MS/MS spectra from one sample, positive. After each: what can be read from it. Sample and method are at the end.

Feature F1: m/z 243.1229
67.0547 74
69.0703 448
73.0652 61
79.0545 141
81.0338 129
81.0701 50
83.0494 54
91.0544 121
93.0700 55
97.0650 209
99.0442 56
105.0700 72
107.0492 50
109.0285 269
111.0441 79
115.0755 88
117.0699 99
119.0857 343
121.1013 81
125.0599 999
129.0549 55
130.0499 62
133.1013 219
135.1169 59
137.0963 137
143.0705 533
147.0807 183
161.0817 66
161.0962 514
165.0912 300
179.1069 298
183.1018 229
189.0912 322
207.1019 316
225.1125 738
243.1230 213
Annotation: Composition C12H19O5+; not identified further. Observed at 125 s.
Peak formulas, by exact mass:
  243.1230 = C12H19O5+ (precursor)
  225.1125 = C12H17O4+ (loss of H2O)
  207.1019 = C12H15O3+ (loss of 2 H2O)
  189.0912 = C12H13O2+ (loss of 3 H2O)
  183.1018 = C10H15O3+ (loss of C2H4O2)
  179.1069 = C11H15O2+ (loss of CH2O2 + H2O)
  165.0912 = C10H13O2+ (loss of C2H6O3)
  161.0962 = C11H13O+ (loss of CH6O4)
  161.0817 = C7H13O4+ (loss of C5H6O)
  147.0807 = C10H11O+ (loss of C2H8O4)
  143.0705 = C7H11O3+ (loss of C5H8O2)
  137.0963 = C9H13O+ (loss of C3H6O4)
  135.1169 = C10H15+ (loss of C2H4O5)
  133.1013 = C10H13+ (loss of C2H6O5)
  129.0549 = C6H9O3+ (loss of C6H10O2)
  125.0599 = C7H9O2+ (loss of C5H10O3)
  121.1013 = C9H13+ (loss of C3H6O5)
  119.0857 = C9H11+ (loss of C3H8O5)
  117.0699 = C9H9+ (loss of C3H10O5)
  115.0755 = C6H11O2+ (loss of C6H8O3)
  111.0441 = C6H7O2+ (loss of C6H12O3)
  109.0285 = C6H5O2+ (loss of C6H14O3)
  107.0492 = C7H7O+ (loss of C5H12O4)
  105.0700 = C8H9+ (loss of C4H10O5)
  99.0442 = C5H7O2+ (loss of C7H12O3)
  97.0650 = C6H9O+ (loss of C6H10O4)
  93.0700 = C7H9+ (loss of C5H10O5)
  91.0544 = C7H7+ (loss of C5H12O5)
  83.0494 = C5H7O+ (loss of C7H12O4)
  81.0701 = C6H9+ (loss of C6H10O5)
  81.0338 = C5H5O+ (loss of C7H14O4)
  79.0545 = C6H7+ (loss of C6H12O5)
  73.0652 = C4H9O+ (loss of C8H10O4)
  69.0703 = C5H9+ (loss of C7H10O5)
  67.0547 = C5H7+ (loss of C7H12O5)

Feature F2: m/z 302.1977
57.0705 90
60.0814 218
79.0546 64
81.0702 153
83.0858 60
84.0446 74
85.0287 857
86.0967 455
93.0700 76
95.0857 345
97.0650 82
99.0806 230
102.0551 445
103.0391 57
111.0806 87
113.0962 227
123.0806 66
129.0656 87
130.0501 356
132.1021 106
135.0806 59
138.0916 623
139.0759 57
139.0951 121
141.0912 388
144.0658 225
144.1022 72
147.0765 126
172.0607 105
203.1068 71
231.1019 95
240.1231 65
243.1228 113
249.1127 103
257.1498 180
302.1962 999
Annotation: Level 3: CAR 8:1;O | C15H27NO5 | [M+H]+. The places of the oxygens and of any double bond are not determined. Observed at 136 s.
Peak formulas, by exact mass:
  302.1962 = C15H28NO5+ (precursor)
  243.1228 = C12H19O5+ (loss of C3H9N)
  240.1231 = C12H18NO4+ (loss of C3H10O)
  203.1068 = C13H15O2+ (loss of C2H13NO3)
  172.0607 = C7H10NO4+ (loss of C8H18O)
  144.1022 = C7H14NO2+ (loss of C8H14O3)
  144.0658 = C6H10NO3+ (loss of C9H18O2)
  141.0912 = C8H13O2+ (loss of C7H15NO3)
  139.0759 = C8H11O2+ (loss of C7H17NO3)
  138.0916 = C8H12NO+ (loss of C7H16O4)
  135.0806 = C9H11O+ (loss of C6H17NO4)
  132.1021 = C6H14NO2+ (loss of C9H14O3)
  130.0501 = C5H8NO3+ (loss of C10H20O2)
  123.0806 = C8H11O+ (loss of C7H17NO4)
  113.0962 = C7H13O+ (loss of C8H15NO4)
  111.0806 = C7H11O+ (loss of C8H17NO4)
  103.0391 = C4H7O3+ (loss of C11H21NO2)
  102.0551 = C4H8NO2+
  99.0806 = C6H11O+
  97.0650 = C6H9O+
  95.0857 = C7H11+
  93.0700 = C7H9+
  86.0967 = C5H12N+
  85.0287 = C4H5O2+
  84.0446 = C4H6NO+
  83.0858 = C6H11+
  81.0702 = C6H9+
  79.0546 = C6H7+
  60.0814 = C3H10N+
  57.0705 = C4H9+

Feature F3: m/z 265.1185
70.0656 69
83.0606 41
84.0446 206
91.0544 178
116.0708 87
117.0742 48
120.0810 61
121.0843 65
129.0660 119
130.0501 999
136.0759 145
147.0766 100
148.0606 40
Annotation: Putatively Phenylacetylglutamine (C13H16N2O4, [M+H]+): NC(=O)CCC(NC(=O)Cc1ccccc1)C(=O)O. (Carboxylic acids and derivatives). Observed at 119 s.
Peak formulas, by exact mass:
  147.0766 = C5H11N2O3+ (*NC(CCC(N)=O)C(=O)O)
  136.0759 = C8H10NO+ (*NC(=O)Cc1ccccc1)
  130.0501 = C5H8NO3+ (*C(CCC(N)=O)C(=O)O)
  129.0660 = C5H9N2O2+ (loss of C8H8O2)
  91.0544 = C7H7+ benzyl/tropylium
  84.0446 = C4H6NO+ (loss of C9H11NO3)
  83.0606 = C4H7N2+ (loss of C9H10O4)

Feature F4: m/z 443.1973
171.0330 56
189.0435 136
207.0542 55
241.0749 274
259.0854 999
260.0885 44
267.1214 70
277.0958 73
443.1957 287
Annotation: Not annotated. Observed at 128 s.

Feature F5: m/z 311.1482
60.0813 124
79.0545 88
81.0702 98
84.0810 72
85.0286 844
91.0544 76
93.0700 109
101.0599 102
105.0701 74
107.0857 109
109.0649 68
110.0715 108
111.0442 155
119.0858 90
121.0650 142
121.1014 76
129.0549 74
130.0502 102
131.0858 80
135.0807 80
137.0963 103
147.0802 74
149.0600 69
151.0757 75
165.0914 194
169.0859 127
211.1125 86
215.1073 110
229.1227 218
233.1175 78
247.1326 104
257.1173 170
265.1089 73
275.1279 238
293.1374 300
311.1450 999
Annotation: No confident match or formula. Observed at 133 s.

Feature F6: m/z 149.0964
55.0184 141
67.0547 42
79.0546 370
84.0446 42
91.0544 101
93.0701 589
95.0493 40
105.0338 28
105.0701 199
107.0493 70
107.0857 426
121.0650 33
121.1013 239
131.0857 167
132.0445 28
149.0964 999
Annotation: Composition C10H13O+; not identified further. Observed at 126 s.
Peak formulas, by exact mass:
  149.0964 = C10H13O+ (precursor)
  131.0857 = C10H11+ (loss of H2O)
  121.1013 = C9H13+ (loss of CO)
  121.0650 = C8H9O+ (loss of C2H4)
  107.0857 = C8H11+ (loss of C2H2O)
  107.0493 = C7H7O+ (loss of C3H6)
  105.0701 = C8H9+ (loss of C2H4O)
  105.0338 = C7H5O+ (loss of C3H8)
  95.0493 = C6H7O+ (loss of C4H6)
  93.0701 = C7H9+ (loss of C3H4O)
  91.0544 = C7H7+ (loss of C3H6O)
  79.0546 = C6H7+ (loss of C4H6O)
  67.0547 = C5H7+ (loss of C5H6O)
  55.0184 = C3H3O+ (loss of C7H10)

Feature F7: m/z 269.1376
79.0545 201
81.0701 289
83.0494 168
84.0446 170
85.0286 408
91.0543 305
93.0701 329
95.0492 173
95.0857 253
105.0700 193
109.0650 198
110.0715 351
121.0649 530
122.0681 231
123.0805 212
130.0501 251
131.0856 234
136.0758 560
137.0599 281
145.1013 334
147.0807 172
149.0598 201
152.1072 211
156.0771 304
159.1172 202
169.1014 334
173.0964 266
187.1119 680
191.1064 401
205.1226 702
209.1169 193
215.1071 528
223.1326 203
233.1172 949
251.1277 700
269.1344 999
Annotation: Unknown. Observed at 121 s.

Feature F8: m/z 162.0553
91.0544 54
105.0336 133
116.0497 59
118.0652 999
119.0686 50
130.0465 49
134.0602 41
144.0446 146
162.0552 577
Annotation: [M+H]+ of Indole-3-carboxylic acid (C9H7NO2); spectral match. O=C(O)c1c[nH]c2ccccc12. Observed at 128 s.
Peak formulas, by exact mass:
  162.0552 = C9H8NO2+ (precursor)
  144.0446 = C9H6NO+ (loss of H2O)
  134.0602 = C8H8NO+ (loss of CO)
  118.0652 = C8H8N+ (loss of CO2)
  116.0497 = C8H6N+ (loss of CH2O2)
  91.0544 = C7H7+ (loss of C2HNO2)

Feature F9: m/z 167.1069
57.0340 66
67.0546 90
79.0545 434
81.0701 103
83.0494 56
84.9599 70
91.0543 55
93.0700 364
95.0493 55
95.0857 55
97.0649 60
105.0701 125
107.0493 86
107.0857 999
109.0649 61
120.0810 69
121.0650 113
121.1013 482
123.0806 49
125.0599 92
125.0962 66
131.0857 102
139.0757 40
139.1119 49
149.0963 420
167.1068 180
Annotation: Composition C10H15O2+; not identified further. May be an in-source fragment. Observed at 134 s.
Peak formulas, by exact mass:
  167.1068 = C10H15O2+ (precursor)
  149.0963 = C10H13O+ (loss of H2O)
  139.1119 = C9H15O+ (loss of CO)
  139.0757 = C8H11O2+ (loss of C2H4)
  131.0857 = C10H11+ (loss of 2 H2O)
  125.0962 = C8H13O+ (loss of C2H2O)
  125.0599 = C7H9O2+ (loss of C3H6)
  123.0806 = C8H11O+ (loss of C2H4O)
  121.1013 = C9H13+ (loss of CH2O2)
  121.0650 = C8H9O+ (loss of C2H6O)
  109.0649 = C7H9O+ (loss of C3H6O)
  107.0857 = C8H11+ (loss of C2H4O2)
  107.0493 = C7H7O+ (loss of C3H8O)
  105.0701 = C8H9+ (loss of C2H6O2)
  97.0649 = C6H9O+ (loss of C4H6O)
  95.0857 = C7H11+ (loss of C3H4O2)
  95.0493 = C6H7O+ (loss of C4H8O)
  93.0700 = C7H9+ (loss of C3H6O2)
  91.0543 = C7H7+ (loss of C3H8O2)
  83.0494 = C5H7O+ (loss of C5H8O)
  81.0701 = C6H9+ (loss of C4H6O2)
  79.0545 = C6H7+ (loss of C4H8O2)
  67.0546 = C5H7+ (loss of C5H8O2)
  57.0340 = C3H5O+ (loss of C7H10O)

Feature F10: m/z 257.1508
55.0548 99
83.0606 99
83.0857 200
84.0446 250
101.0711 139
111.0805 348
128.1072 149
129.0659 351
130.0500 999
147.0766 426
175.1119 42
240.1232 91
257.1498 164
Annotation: Composition C12H21N2O4+; not identified further. Class: Carboxylic acids and derivatives. Observed at 132 s.
Peak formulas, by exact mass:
  257.1498 = C12H21N2O4+ (precursor)
  240.1232 = C12H18NO4+ (loss of NH3)
  147.0766 = C5H11N2O3+ (loss of C7H10O)
  130.0500 = C5H8NO3+ (loss of C7H13NO)
  129.0659 = C5H9N2O2+ (loss of C7H12O2)
  128.1072 = C7H14NO+ (loss of C5H7NO3)
  111.0805 = C7H11O+ (loss of C5H10N2O3)
  101.0711 = C4H9N2O+ (loss of C8H12O3)
  84.0446 = C4H6NO+ (loss of C8H15NO3)
  83.0857 = C6H11+ (loss of C6H10N2O4)
  83.0606 = C4H7N2+ (loss of C8H14O4)
  55.0548 = C4H7+

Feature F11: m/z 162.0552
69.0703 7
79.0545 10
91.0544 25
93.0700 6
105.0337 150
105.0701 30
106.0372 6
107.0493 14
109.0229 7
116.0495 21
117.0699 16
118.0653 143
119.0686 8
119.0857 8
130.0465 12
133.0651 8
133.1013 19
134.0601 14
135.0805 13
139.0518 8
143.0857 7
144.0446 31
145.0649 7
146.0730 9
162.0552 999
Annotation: Composition C9H8NO2+; not identified further. Observed at 118 s.
Peak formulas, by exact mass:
  162.0552 = C9H8NO2+ (precursor)
  144.0446 = C9H6NO+ (loss of H2O)
  134.0601 = C8H8NO+ (loss of CO)
  118.0653 = C8H8N+ (loss of CO2)
  116.0495 = C8H6N+ (loss of CH2O2)
  107.0493 = C7H7O+ (loss of C2HNO)
  105.0337 = C7H5O+ (loss of C2H3NO)
  91.0544 = C7H7+ (loss of C2HNO2)
  79.0545 = C6H7+ (loss of C3HNO2)
Chance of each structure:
  2-phenyloxazol-5(4H)-one, O=C1CN=C(c2ccccc2)O1 as [M+H]+ (0.14)
  Hippuric acid, O=C(O)CNC(=O)c1ccccc1 as [M+H-H2O]+ (0.05)
  something else (0.81)

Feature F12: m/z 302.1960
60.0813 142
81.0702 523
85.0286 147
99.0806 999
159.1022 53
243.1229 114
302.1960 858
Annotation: C15H28NO5+; most likely C15H27NO5 as [M+H]+. No structure assigned. Observed at 124 s.
Peak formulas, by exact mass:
  302.1960 = C15H28NO5+ (precursor)
  243.1229 = C12H19O5+ (loss of C3H9N)
  159.1022 = C8H15O3+ (loss of C7H13NO2)
  99.0806 = C6H11O+
  85.0286 = C4H5O2+
  81.0702 = C6H9+
  60.0813 = C3H10N+
Chance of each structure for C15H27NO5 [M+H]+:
  CC1CCCC(CC(=O)OC(CC(=O)[O-])C[N+](C)(C)C)O1 (in silico) (0.12)
  CCC1CCC(CC(=O)OC(CC(=O)[O-])C[N+](C)(C)C)O1 (in silico) (0.03)
  something else (0.85)

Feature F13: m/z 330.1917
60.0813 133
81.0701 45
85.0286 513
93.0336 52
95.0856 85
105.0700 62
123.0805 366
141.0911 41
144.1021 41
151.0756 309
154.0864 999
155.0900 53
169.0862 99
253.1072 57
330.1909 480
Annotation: Lipid: CAR 9:2;O2 (C16H27NO6, [M+H]+). Observed at 120 s.
Peak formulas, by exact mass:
  330.1909 = C16H28NO6+ (precursor)
  253.1072 = C13H17O5+ (loss of C3H11NO)
  169.0862 = C9H13O3+ (loss of C7H15NO3)
  154.0864 = C8H12NO2+ (loss of C8H16O4)
  151.0756 = C9H11O2+ (loss of C7H17NO4)
  144.1021 = C7H14NO2+ (loss of C9H14O4)
  141.0911 = C8H13O2+ (loss of C8H15NO4)
  123.0805 = C8H11O+
  105.0700 = C8H9+
  95.0856 = C7H11+
  93.0336 = C6H5O+
  85.0286 = C4H5O2+
  81.0701 = C6H9+
  60.0813 = C3H10N+

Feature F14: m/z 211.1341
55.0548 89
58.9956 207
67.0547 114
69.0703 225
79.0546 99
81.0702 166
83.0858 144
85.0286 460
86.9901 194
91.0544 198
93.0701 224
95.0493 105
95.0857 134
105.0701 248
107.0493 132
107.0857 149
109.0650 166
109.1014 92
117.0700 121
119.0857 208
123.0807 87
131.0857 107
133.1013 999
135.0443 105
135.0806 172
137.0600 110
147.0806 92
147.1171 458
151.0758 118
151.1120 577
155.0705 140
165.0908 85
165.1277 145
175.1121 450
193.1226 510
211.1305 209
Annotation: [M+H]+ of C12H18O3. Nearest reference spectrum Jasmonic acid, CCC=CCC1C(=O)CCC1CC(=O)O; the fit is partial, so an isomer is as likely. (Lipids and lipid-like molecules > Fatty Acyls). Observed at 134 s.
Peak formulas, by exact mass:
  193.1226 = C12H17O2+ (loss of H2O)
  175.1121 = C12H15O+ (loss of 2 H2O)
  165.1277 = C11H17O+ (loss of CH2O2)
  155.0705 = C8H11O3+ (loss of C4H8)
  151.1120 = C10H15O+ (loss of C2H4O2)
  151.0758 = C9H11O2+ (loss of C3H8O)
  147.1171 = C11H15+ (loss of CH2O2 + H2O)
  137.0600 = C8H9O2+ (loss of C4H10O)
  135.0806 = C9H11O+ (loss of C3H8O2)
  133.1013 = C10H13+ (loss of C2H6O3)
  131.0857 = C10H11+ (loss of C2H8O3)
  123.0807 = C8H11O+ (loss of C4H8O2)
  119.0857 = C9H11+ (loss of C3H8O3)
  109.1014 = C8H13+ (loss of C4H6O3)
  109.0650 = C7H9O+ (loss of C5H10O2)
  107.0857 = C8H11+ (loss of C4H8O3)
  107.0493 = C7H7O+ (loss of C5H12O2)
  105.0701 = C8H9+ (loss of C4H10O3)
  95.0857 = C7H11+ (loss of C5H8O3)
  95.0493 = C6H7O+ (loss of C6H12O2)
  93.0701 = C7H9+ (loss of C5H10O3)
  91.0544 = C7H7+ (loss of C5H12O3)
  83.0858 = C6H11+ (loss of C6H8O3)
  81.0702 = C6H9+ (loss of C6H10O3)
  79.0546 = C6H7+ (loss of C6H12O3)
  69.0703 = C5H9+ (loss of C7H10O3)
  67.0547 = C5H7+ (loss of C7H12O3)
  55.0548 = C4H7+ (loss of C8H12O3)

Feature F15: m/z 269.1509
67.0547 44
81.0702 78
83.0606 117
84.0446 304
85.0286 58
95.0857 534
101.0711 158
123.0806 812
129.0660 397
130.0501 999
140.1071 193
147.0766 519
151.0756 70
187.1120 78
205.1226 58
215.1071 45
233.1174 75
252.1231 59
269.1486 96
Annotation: C13H21N2O4+; most likely C13H20N2O4 as [M+H]+. No structure assigned. Class: Carboxylic acids and derivatives. Observed at 136 s.
Peak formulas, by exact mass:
  269.1486 = C13H21N2O4+ (precursor)
  252.1231 = C13H18NO4+ (loss of NH3)
  151.0756 = C9H11O2+ (loss of C4H10N2O2)
  147.0766 = C5H11N2O3+ (loss of C8H10O)
  140.1071 = C8H14NO+ (loss of C5H7NO3)
  130.0501 = C5H8NO3+ (loss of C8H13NO)
  129.0660 = C5H9N2O2+ (loss of C8H12O2)
  123.0806 = C8H11O+ (loss of C5H10N2O3)
  101.0711 = C4H9N2O+ (loss of C9H12O3)
  95.0857 = C7H11+ (loss of C6H10N2O4)
  85.0286 = C4H5O2+ (loss of C9H16N2O2)
  84.0446 = C4H6NO+ (loss of C9H15NO3)
  83.0606 = C4H7N2+ (loss of C9H14O4)
  81.0702 = C6H9+ (loss of C7H12N2O4)
  67.0547 = C5H7+

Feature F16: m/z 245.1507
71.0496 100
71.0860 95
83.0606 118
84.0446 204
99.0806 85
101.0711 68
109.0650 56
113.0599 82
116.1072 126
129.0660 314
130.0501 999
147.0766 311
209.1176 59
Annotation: Level 2: C11H20N2O4 | [M+H]+ | O=C(O)C(CCC(N)=O)NC(=O)CCCCC. Observed at 123 s.
Peak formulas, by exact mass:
  147.0766 = C5H11N2O3+ (*NC(CCC(N)=O)C(=O)O)
  130.0501 = C5H8NO3+ (*C(CCC(N)=O)C(=O)O)
  129.0660 = C5H9N2O2+ (loss of C6H12O2)
  116.1072 = C6H14NO+ (*NC(=O)CCCCC)
  101.0711 = C4H9N2O+ (loss of C7H12O3)
  99.0806 = C6H11O+ (*C(=O)CCCCC)
  84.0446 = C4H6NO+ (loss of C7H15NO3)
  83.0606 = C4H7N2+ (loss of C7H14O4)
  71.0860 = C5H11+ (*CCCCC)

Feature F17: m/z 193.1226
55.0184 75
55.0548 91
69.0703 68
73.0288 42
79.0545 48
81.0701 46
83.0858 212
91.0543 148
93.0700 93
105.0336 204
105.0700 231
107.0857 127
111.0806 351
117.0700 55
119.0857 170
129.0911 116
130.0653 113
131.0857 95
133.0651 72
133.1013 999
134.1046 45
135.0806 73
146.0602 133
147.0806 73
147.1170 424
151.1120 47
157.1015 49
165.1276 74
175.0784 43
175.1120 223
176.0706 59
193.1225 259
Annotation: Composition C12H17O2+; not identified further. Observed at 130 s.
Peak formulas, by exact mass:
  193.1225 = C12H17O2+ (precursor)
  175.1120 = C12H15O+ (loss of H2O)
  165.1276 = C11H17O+ (loss of CO)
  157.1015 = C12H13+ (loss of 2 H2O)
  151.1120 = C10H15O+ (loss of C2H2O)
  147.1170 = C11H15+ (loss of CH2O2)
  147.0806 = C10H11O+ (loss of C2H6O)
  135.0806 = C9H11O+ (loss of C3H6O)
  133.1013 = C10H13+ (loss of C2H4O2)
  133.0651 = C9H9O+ (loss of C3H8O)
  131.0857 = C10H11+ (loss of C2H6O2)
  129.0911 = C7H13O2+ (loss of C5H4)
  119.0857 = C9H11+ (loss of C3H6O2)
  117.0700 = C9H9+ (loss of C3H8O2)
  111.0806 = C7H11O+ (loss of C5H6O)
  107.0857 = C8H11+ (loss of C4H6O2)
  105.0700 = C8H9+ (loss of C4H8O2)
  105.0336 = C7H5O+ (loss of C5H12O)
  93.0700 = C7H9+ (loss of C5H8O2)
  91.0543 = C7H7+ (loss of C5H10O2)
  83.0858 = C6H11+ (loss of C6H6O2)
  81.0701 = C6H9+ (loss of C6H8O2)
  79.0545 = C6H7+ (loss of C6H10O2)
  73.0288 = C3H5O2+ (loss of C9H12)
  69.0703 = C5H9+ (loss of C7H8O2)
  55.0548 = C4H7+ (loss of C8H10O2)
  55.0184 = C3H3O+ (loss of C9H14O)

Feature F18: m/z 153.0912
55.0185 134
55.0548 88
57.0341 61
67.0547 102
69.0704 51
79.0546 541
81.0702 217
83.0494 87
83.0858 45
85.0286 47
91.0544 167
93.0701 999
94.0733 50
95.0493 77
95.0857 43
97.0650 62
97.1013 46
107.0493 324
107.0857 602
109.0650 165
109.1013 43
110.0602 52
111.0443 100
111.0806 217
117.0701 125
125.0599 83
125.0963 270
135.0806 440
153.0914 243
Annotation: Composition C9H13O2+; not identified further. Observed at 136 s.
Peak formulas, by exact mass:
  153.0914 = C9H13O2+ (precursor)
  135.0806 = C9H11O+ (loss of H2O)
  125.0963 = C8H13O+ (loss of CO)
  125.0599 = C7H9O2+ (loss of C2H4)
  117.0701 = C9H9+ (loss of 2 H2O)
  111.0806 = C7H11O+ (loss of C2H2O)
  111.0443 = C6H7O2+ (loss of C3H6)
  109.1013 = C8H13+ (loss of CO2)
  109.0650 = C7H9O+ (loss of C2H4O)
  107.0857 = C8H11+ (loss of CH2O2)
  107.0493 = C7H7O+ (loss of C2H6O)
  97.1013 = C7H13+ (loss of C2O2)
  97.0650 = C6H9O+ (loss of C3H4O)
  95.0857 = C7H11+ (loss of C2H2O2)
  95.0493 = C6H7O+ (loss of C3H6O)
  93.0701 = C7H9+ (loss of C2H4O2)
  91.0544 = C7H7+ (loss of C2H6O2)
  85.0286 = C4H5O2+ (loss of C5H8)
  83.0858 = C6H11+ (loss of C3H2O2)
  83.0494 = C5H7O+ (loss of C4H6O)
  81.0702 = C6H9+ (loss of C3H4O2)
  79.0546 = C6H7+ (loss of C3H6O2)
  69.0704 = C5H9+ (loss of C4H4O2)
  67.0547 = C5H7+ (loss of C4H6O2)
  57.0341 = C3H5O+ (loss of C6H8O)
  55.0548 = C4H7+ (loss of C5H6O2)
  55.0185 = C3H3O+ (loss of C6H10O)

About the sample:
Species: Homo sapiens
Mass spectrometer: Q Exactive
Sample metadata: clinical group: healthy; method: C18 positive ESI, Q Exactive; material: urine; extract: methanol
Data set: Amerindians UrbanizationGradient
Accession: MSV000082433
